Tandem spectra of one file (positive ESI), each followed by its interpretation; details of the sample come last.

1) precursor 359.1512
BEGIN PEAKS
mz = 130.0658, ab = 0.50, id = C9H8N+
mz = 131.0693, ab = 0.06
mz = 147.0556, ab = 0.03
mz = 170.0610, ab = 0.17, id = C11H8NO+
mz = 173.0721, ab = 0.24, id = C10H9N2O+
mz = 188.0829, ab = 0.32, id = C10H10N3O+
mz = 189.0841, ab = 0.04
mz = 200.0835, ab = 0.31, id = C11H10N3O+
mz = 201.0869, ab = 0.03
mz = 215.0669, ab = 0.03
mz = 216.0785, ab = 0.03
mz = 228.0780, ab = 1.00, id = C12H10N3O2+
mz = 229.0819, ab = 0.17
mz = 230.0933, ab = 0.70, id = C12H12N3O2+
mz = 231.0971, ab = 0.09
mz = 341.1406, ab = 0.06, id = C21H17N4O+
mz = 359.1518, ab = 0.09, id = C21H19N4O2+ (precursor)
END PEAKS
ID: Likely formula C21H18N4O2 ([M+H]+, ion C21H19N4O2+). Likely class: Diazanaphthalenes. Confidence 0.99. Eluted at 3.8 min.
Ranked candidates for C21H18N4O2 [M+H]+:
  Fumiquinazoline F, CC1N=C(O)C(Cc2c[nH]c3ccccc23)n2c1nc1ccccc1c2=O (30%)
  CC1C(=O)NC(Cc2c[nH]c3ccccc23)c2nc3ccccc3c(=O)n21 (5%)
  CC1NC(=O)C(Cn2ccc3ccccc32)n2c1nc1ccccc1c2=O (4%)
  CN1Cc2nc3ccccc3c(=O)n2C(Cc2c[nH]c3ccccc23)C1=O (in silico) (3%)
  none of these (58%)

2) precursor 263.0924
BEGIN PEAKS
mz = 128.0626, ab = 0.04
mz = 129.0705, ab = 0.06, id = C10H9+
mz = 145.0653, ab = 0.03, id = C10H9O+
mz = 146.0725, ab = 0.03
mz = 157.0664, ab = 0.06, id = C11H9O+
mz = 158.0734, ab = 0.07
mz = 159.0789, ab = 0.02
mz = 161.0970, ab = 0.04
mz = 171.0812, ab = 0.04, id = C12H11O+
mz = 174.0688, ab = 0.24
mz = 175.0756, ab = 0.18, id = C11H11O2+
mz = 184.0534, ab = 0.03
mz = 185.0603, ab = 0.08, id = C12H9O2+
mz = 186.0678, ab = 0.03
mz = 189.0925, ab = 0.36, id = C12H13O2+
mz = 190.0959, ab = 0.04
mz = 191.0698, ab = 0.03
mz = 199.0768, ab = 0.06, id = C13H11O2+
mz = 202.0633, ab = 0.05
mz = 203.0715, ab = 0.07, id = C12H11O3+
mz = 217.0869, ab = 0.28, id = C13H13O3+
mz = 218.0915, ab = 0.04
mz = 219.0652, ab = 0.03
mz = 227.0718, ab = 0.05, id = C14H11O3+
mz = 231.0658, ab = 0.03
mz = 245.0829, ab = 0.27, id = C14H13O4+
mz = 246.0858, ab = 0.04
mz = 263.0927, ab = 1.00, id = C14H15O5+ (precursor)
END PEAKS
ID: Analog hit: Altenuene | COc1cc(O)c2c(c1)C1=CC(O)C(O)CC1(C)OC2=O | [M+H-H2O]+ | delta -12.0000 | -C. That gives C14H15O5+. The formula is firmer than the structure. Eluted at 3.9 min.

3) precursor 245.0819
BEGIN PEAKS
mz = 128.0636, ab = 0.16
mz = 129.0700, ab = 0.18, id = C10H9+
mz = 139.0549, ab = 0.07, id = C11H7+
mz = 141.0701, ab = 0.12, id = C11H9+
mz = 156.0577, ab = 0.11
mz = 157.0631, ab = 0.28
mz = 158.0717, ab = 0.18
mz = 159.0437, ab = 0.09, id = C10H7O2+
mz = 159.0844, ab = 0.09
mz = 160.0518, ab = 0.08
mz = 161.0958, ab = 0.11, id = C11H13O+
mz = 168.0589, ab = 0.09
mz = 171.0814, ab = 0.10, id = C12H11O+
mz = 174.0688, ab = 0.57
mz = 175.0419, ab = 0.12, id = C10H7O3+
mz = 175.0776, ab = 0.39, id = C11H11O2+
mz = 184.0528, ab = 0.14
mz = 185.0591, ab = 0.13, id = C12H9O2+
mz = 186.0676, ab = 0.12
mz = 189.0553, ab = 0.07, id = C11H9O3+
mz = 189.0923, ab = 0.83, id = C12H13O2+
mz = 190.0938, ab = 0.14
mz = 199.0770, ab = 0.31, id = C13H11O2+
mz = 202.0629, ab = 0.11
mz = 203.0700, ab = 0.17, id = C12H11O3+
mz = 217.0868, ab = 0.36, id = C13H13O3+
mz = 227.0706, ab = 0.16, id = C14H11O3+
mz = 245.0822, ab = 1.00, id = C14H13O4+ (precursor)
END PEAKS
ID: Composition C14H13O4+; not identified further. Confidence 0.99. Possibly an in-source product of scan 2. Eluted at 3.9 min.

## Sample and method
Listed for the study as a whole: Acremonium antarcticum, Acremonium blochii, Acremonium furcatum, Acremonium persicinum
Acquired on: impact HD
Preparation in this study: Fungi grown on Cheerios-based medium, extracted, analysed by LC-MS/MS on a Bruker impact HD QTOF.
This injection: medium: Cheerios-based medium; method: LC-MS/MS, Bruker impact HD
Dataset: Metabolomic fungi samples grown on a Cheerios-based medium
